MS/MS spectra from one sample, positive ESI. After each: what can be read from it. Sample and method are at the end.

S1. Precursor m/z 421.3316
79.0545|5(C6H7+) 81.0701|8(C6H9+) 97.0648|12(C6H9O+)
115.0754|20(C6H11O2+) 125.0598|19(C7H9O2+) 157.0861|100(C8H13O3+)
Annotation: The ion is C26H45O4+. (p = 0.95). Eluted at 11.8 min.

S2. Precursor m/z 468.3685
81.0701|34(C6H9+) 89.0598|84 95.0856|54(C7H11+)
107.0854|31(C8H11+) 109.1014|43(C8H13+) 121.1014|29(C9H13+)
133.0862|39 157.0864|69(C8H13O3+) 283.1756|45
383.2945|76(C26H39O2+ (CH11NO3 lost)) 387.3267|85(C26H43O2+ (CH7NO3 lost)) 397.3111|36(C27H41O2+ (H9NO3 lost))
415.3205|100(C27H43O3+ (2 H2O + NH3 lost)) 433.3319|48(C27H45O4+ (H2O + NH3 lost))
Annotation: Likely formula C27H46O5 ([M+NH4]+, ion C27H50NO5+). (p = 0.98). Eluted at 11.4 min.

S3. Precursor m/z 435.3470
81.0702|30(C6H9+) 95.0856|58(C7H11+) 107.0855|35(C8H11+)
109.1012|27(C8H13+) 119.0857|22(C9H11+) 133.1012|26(C10H13+)
221.1538|21(C14H21O2+) 299.2732|22(C22H35+ (C5H12O4 lost)) 301.2888|39(C22H37+ (C5H10O4 lost))
305.2832|25(C21H37O+ (C6H10O3 lost)) 325.2890|27(C24H37+ (C3H10O4 lost)) 399.3264|100(C27H43O2+ (2 H2O lost))
403.3197|22(C26H43O3+ (CH4O lost)) 417.3340|31
Annotation: The ion is C27H47O4+. (p = 1.00). Eluted at 12.2 min.

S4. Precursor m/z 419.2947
81.0700|29(C6H9+) 83.0856|17(C6H11+) 95.0856|42(C7H11+)
97.1012|15(C7H13+) 105.0699|24(C8H9+) 107.0854|13(C8H11+)
109.1013|32(C8H13+) 123.1170|12(C9H15+) 135.1167|10(C10H15+)
157.1014|10(C12H13+) 235.1117|19(C17H15O+ (C12H24O lost)) 261.1274|11(C19H17O+ (C10H22O lost))
263.1436|16(C19H19O+ (C10H20O lost)) 401.2842|100(C29H37O+ (H2O lost))
Annotation: The ion is C29H39O2+. (p = 0.91). Eluted at 11.5 min.

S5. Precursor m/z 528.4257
81.0699|36(C6H9+) 95.0856|67(C7H11+) 107.0854|27(C8H11+)
109.1014|40(C8H13+) 119.0856|24(C9H11+) 121.1012|32(C9H13+)
123.1168|39(C9H15+) 133.1012|29(C10H13+) 135.1169|29(C10H15+)
161.1326|23(C12H17+) 401.3425|36(C27H45O2+ (C3H13NO4 lost)) 429.3382|40
447.3479|100(C28H47O4+ (C2H11NO2 lost)) 461.3631|23(C29H49O4+ (CH9NO2 lost))
Annotation: Likely formula C30H54O6 ([M+NH4]+, ion C30H58NO6+). (p = 0.97). Eluted at 11.4 min.

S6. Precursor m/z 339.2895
81.0701|43(C6H9+) 83.0856|28(C6H11+) 85.0650|20
93.0699|21(C7H9+) 95.0855|67(C7H11+) 97.1013|18(C7H13+)
107.0854|22(C8H11+) 109.1012|40(C8H13+) 121.1012|22(C9H13+)
123.1166|28(C9H15+) 135.1169|21(C10H15+) 251.2369|100
289.2523|22(C20H33O+ (CH6O2 lost)) 307.2631|62(C20H35O2+ (CH4O lost))
Annotation: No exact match. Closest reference: FA 16:1 methyl ester ([M+H]+ 269.2475), shifted by +70.0419 (+C4H6O). Ion C21H39O3+, neutral C21H38O3. The scaffold is a hypothesis. Eluted at 11.6 min.

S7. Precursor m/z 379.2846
81.0700|4(C6H9+) 85.0649|8(C5H9O+) 93.0699|4(C7H9+)
95.0856|5(C7H11+) 107.0855|5(C8H11+) 135.1169|12(C10H15+)
153.1274|6(C10H17O+) 165.0911|5(C10H13O2+) 193.1223|20(C12H17O2+ (C11H22O2 lost))
231.1592|8(C12H23O4+ (C11H16 lost)) 263.2007|100(C17H27O2+ (C6H12O2 lost)) 347.2582|18(C22H35O3+ (CH4O lost))
379.2836|9(precursor)
Annotation: The ion is C23H39O4+. (p = 0.94). Eluted at 11.6 min.

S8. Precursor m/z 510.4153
81.0701|10(C6H9+) 95.0857|11(C7H11+) 109.1012|9(C8H13+)
121.1010|7(C9H13+) 157.0861|22(C8H13O3+) 203.1070|9(C13H15O2+)
315.2674|7 379.3013|9 387.3270|8
389.3052|26 397.3103|42(C27H41O2+ (C3H15NO3 lost)) 411.3281|16
429.3367|100(C28H45O3+ (C2H11NO2 lost)) 447.3469|39(C28H47O4+ (C2H9NO lost))
Annotation: Likely formula C30H52O5 ([M+NH4]+, ion C30H56NO5+). (p = 0.91). Eluted at 11.5 min.

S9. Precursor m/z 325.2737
81.0700|70(C6H9+) 85.0650|30(C5H9O+) 93.0701|24(C7H9+)
95.0856|89(C7H11+) 107.0857|25(C8H11+) 109.1012|62(C8H13+)
121.1012|34(C9H13+) 123.1169|52(C9H15+) 135.1167|33(C10H15+ (C10H22O3 lost))
137.1325|19(C10H17+ (C10H20O3 lost)) 209.1905|25(C14H25O+ (C6H12O2 lost)) 237.2214|100(C16H29O+ (C4H8O2 lost))
275.2377|26(C19H31O+ (CH6O2 lost)) 293.2472|93(C19H33O2+ (CH4O lost))
Annotation: Likely formula C20H36O3 ([M+H]+, ion C20H37O3+). (p = 0.76). Eluted at 11.4 min.

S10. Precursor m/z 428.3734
81.0701|64(C6H9+) 83.0858|29(C6H11+) 93.0698|29(C7H9+)
95.0855|90(C7H11+) 97.1012|31(C7H13+) 107.0857|31(C8H11+)
109.1012|71(C8H13+) 121.1011|35(C9H13+) 123.1169|51(C9H15+)
135.1167|41(C10H15+) 333.2787|60(C22H37O2+ (C3H13NO2 lost)) 347.2582|84
361.3110|64(C24H41O2+ (CH9NO2 lost)) 379.3214|100(C24H43O3+ (CH7NO lost))
Annotation: Likely formula C25H46O4 ([M+NH4]+, ion C25H50NO4+). (p = 0.97). Eluted at 11.4 min.

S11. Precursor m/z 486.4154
81.0701|55(C6H9+) 95.0855|78(C7H11+) 109.1012|52(C8H13+)
121.1008|36(C9H13+) 123.1168|31(C9H15+) 133.1010|22(C10H13+)
135.1169|38(C10H15+) 149.1324|24(C11H17+) 369.3150|31(C26H41O+ (C2H15NO4 lost))
387.3259|100(C26H43O2+ (C2H13NO3 lost)) 401.3423|44(C27H45O2+ (CH11NO3 lost)) 405.3371|65(C26H45O3+ (C2H11NO2 lost))
419.3526|60(C27H47O3+ (CH9NO2 lost)) 437.3626|35(C27H49O4+ (CH7NO lost))
Annotation: The ion is C28H56NO5+. (p = 1.00). Eluted at 11.9 min.

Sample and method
MS platform: Q Exactive
Study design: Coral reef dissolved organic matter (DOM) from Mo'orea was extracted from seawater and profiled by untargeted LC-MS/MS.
Method: Q Exactive LC-MS/MS, PPL extract
Run type: standard
Data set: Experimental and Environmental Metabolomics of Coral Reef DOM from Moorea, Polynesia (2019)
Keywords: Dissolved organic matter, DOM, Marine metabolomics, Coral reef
